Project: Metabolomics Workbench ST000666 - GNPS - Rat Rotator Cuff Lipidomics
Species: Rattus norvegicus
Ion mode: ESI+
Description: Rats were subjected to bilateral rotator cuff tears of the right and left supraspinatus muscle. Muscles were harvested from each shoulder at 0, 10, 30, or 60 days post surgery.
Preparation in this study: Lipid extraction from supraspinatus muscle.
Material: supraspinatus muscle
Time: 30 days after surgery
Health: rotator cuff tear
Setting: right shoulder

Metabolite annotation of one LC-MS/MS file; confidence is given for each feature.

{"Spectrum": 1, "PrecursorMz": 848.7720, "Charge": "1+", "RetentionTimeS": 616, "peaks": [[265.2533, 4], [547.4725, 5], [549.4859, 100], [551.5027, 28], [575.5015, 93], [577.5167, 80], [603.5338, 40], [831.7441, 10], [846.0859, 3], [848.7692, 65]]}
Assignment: Lipid: TG 50:2 (C53H98O6, [M+NH4]+).

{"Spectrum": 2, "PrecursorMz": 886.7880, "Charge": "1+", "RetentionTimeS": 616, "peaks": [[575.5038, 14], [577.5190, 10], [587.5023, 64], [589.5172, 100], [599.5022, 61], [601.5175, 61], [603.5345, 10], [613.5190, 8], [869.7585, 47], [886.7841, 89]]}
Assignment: Fragments: 589.5172 C38H69O4+, 587.5023 C38H67O4+. [M+NH4]+ of TG 53:4, C56H100O6 (rule-based lipid annotation).

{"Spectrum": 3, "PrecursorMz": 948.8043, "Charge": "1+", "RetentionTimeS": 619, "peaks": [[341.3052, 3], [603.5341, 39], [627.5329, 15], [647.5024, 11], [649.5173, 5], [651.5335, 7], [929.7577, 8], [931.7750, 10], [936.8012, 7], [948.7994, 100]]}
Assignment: triacylglycerol; TG 58:8; C61H102O6; [M+NH4]+.

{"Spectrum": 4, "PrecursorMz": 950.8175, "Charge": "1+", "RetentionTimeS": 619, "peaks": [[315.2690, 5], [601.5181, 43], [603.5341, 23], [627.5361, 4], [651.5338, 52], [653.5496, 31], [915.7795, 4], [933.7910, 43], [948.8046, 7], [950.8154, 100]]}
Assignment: Peaks explained: 933.7910 C61H105O6+, 653.5496 C43H73O4+, 651.5338 C43H71O4+, 603.5341 C39H71O4+, 601.5181 C39H69O4+, 315.2690 C22H35O+. Lipid: TG 58:7 (C61H104O6, [M+NH4]+).

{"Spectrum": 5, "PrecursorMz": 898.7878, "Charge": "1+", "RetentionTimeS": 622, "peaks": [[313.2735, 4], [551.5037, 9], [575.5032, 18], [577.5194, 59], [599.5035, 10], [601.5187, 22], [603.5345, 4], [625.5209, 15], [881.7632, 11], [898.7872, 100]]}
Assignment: Lipid: TG 54:5 (C57H100O6, [M+NH4]+).

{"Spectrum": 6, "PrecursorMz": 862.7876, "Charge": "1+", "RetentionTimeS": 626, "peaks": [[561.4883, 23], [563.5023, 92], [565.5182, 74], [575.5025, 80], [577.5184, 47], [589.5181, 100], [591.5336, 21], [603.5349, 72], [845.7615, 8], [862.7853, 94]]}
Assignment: Lipid: TG 51:2 (C54H100O6, [M+NH4]+).

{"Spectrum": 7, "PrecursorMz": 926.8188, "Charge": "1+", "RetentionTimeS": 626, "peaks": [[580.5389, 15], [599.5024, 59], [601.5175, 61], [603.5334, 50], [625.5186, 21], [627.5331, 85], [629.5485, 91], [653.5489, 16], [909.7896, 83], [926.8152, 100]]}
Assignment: triacylglycerol; TG 56:5; C59H104O6; [M+NH4]+. Sum composition; the individual chains are not resolved.

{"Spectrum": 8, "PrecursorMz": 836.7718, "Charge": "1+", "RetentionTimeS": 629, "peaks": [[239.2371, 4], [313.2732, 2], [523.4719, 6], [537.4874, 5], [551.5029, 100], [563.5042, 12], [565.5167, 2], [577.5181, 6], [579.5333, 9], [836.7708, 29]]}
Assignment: triacylglycerol; TG 49:1; C52H98O6; [M+NH4]+.

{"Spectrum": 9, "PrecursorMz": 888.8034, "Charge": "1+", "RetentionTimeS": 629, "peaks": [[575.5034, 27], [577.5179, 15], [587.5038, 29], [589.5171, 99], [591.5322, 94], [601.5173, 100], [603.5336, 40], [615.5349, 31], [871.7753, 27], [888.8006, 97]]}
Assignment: Lipid: TG 53:3 (C56H102O6, [M+NH4]+).

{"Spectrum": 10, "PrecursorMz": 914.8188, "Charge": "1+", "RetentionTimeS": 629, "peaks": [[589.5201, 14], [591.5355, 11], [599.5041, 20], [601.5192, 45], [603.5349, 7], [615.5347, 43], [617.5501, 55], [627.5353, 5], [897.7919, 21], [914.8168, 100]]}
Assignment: Level 3: TG 55:4 | C58H104O6 | [M+NH4]+.

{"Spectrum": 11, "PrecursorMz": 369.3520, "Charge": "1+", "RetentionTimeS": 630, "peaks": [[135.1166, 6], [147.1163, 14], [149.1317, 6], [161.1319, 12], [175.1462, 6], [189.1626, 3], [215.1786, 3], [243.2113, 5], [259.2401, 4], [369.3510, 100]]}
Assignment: Peaks explained: 161.1319 C12H17+, 147.1163 C11H15+. The ion is C27H45+. Likely class: Steroids and steroid derivatives. Estimated probability 1.00.

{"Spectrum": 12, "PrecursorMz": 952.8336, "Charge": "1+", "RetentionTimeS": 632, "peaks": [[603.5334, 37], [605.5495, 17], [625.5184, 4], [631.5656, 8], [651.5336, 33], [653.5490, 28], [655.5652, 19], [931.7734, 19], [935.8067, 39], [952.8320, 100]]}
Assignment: triacylglycerol; TG 58:6; C61H106O6; [M+NH4]+.

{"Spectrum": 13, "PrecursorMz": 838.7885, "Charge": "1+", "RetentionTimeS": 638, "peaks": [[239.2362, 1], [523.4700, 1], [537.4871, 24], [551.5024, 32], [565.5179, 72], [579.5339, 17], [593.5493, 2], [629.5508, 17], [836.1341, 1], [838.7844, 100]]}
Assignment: Assigned ions: 565.5179 C36H69O4+, 551.5024 C35H67O4+, 537.4871 C34H65O4+. Level 3: TG 49:0 | C52H100O6 | [M+NH4]+. Only the total of carbons and double bonds is known.

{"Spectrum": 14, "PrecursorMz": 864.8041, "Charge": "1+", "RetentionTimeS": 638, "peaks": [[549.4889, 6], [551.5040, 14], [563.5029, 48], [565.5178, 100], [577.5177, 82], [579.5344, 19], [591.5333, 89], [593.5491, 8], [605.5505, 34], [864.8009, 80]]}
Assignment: Fragment formulas: 591.5333 C38H71O4+, 577.5177 C37H69O4+, 565.5178 C36H69O4+. [M+NH4]+ of TG 51:1, C54H102O6 (rule-based lipid annotation).

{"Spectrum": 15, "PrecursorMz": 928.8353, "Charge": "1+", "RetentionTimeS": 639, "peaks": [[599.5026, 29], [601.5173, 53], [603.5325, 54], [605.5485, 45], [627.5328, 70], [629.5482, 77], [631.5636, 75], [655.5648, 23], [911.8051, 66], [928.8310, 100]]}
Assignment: triacylglycerol; TG 56:4; C59H106O6; [M+NH4]+.

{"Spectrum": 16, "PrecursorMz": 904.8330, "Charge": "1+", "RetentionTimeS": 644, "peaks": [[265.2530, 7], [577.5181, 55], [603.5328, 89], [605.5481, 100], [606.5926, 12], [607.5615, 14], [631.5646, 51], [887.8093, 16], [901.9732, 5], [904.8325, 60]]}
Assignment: [M+NH4]+ of TG 54:2, C57H106O6 (rule-based lipid annotation).

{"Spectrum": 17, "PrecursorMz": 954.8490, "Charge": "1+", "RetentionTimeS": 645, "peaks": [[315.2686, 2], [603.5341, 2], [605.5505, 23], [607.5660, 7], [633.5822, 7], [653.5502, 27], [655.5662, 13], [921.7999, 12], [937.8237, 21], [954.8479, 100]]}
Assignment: Lipid: TG 58:5 (C61H108O6, [M+NH4]+).

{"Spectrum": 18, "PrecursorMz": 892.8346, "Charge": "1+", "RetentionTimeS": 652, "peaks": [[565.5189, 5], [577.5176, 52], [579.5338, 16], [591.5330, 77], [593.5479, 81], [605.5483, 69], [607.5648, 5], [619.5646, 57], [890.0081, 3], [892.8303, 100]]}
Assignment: Main product ions: 605.5483 C39H73O4+, 593.5479 C38H73O4+, 591.5330 C38H71O4+. Lipid: TG 53:1 (C56H106O6, [M+NH4]+). Sum composition; the individual chains are not resolved.

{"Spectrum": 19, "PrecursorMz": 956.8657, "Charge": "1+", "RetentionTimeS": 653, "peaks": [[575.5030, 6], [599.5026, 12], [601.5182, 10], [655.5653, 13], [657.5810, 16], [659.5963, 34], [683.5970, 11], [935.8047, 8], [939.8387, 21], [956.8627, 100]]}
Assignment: Assigned ions: 939.8387 C61H111O6+, 683.5970 C45H79O4+, 659.5963 C43H79O4+, 657.5810 C43H77O4+, 655.5653 C43H75O4+, 599.5026 C39H67O4+. Level 3: TG 58:4 | C61H110O6 | [M+NH4]+. Sum composition; the individual chains are not resolved.

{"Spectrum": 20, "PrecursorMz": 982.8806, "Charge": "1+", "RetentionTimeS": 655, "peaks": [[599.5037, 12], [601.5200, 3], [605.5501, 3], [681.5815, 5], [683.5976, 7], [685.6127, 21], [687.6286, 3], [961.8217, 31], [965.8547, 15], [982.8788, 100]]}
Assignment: Peaks explained: 965.8547 C63H113O6+, 685.6127 C45H81O4+, 599.5037 C39H67O4+. triacylglycerol; TG 60:5; C63H112O6; [M+NH4]+.
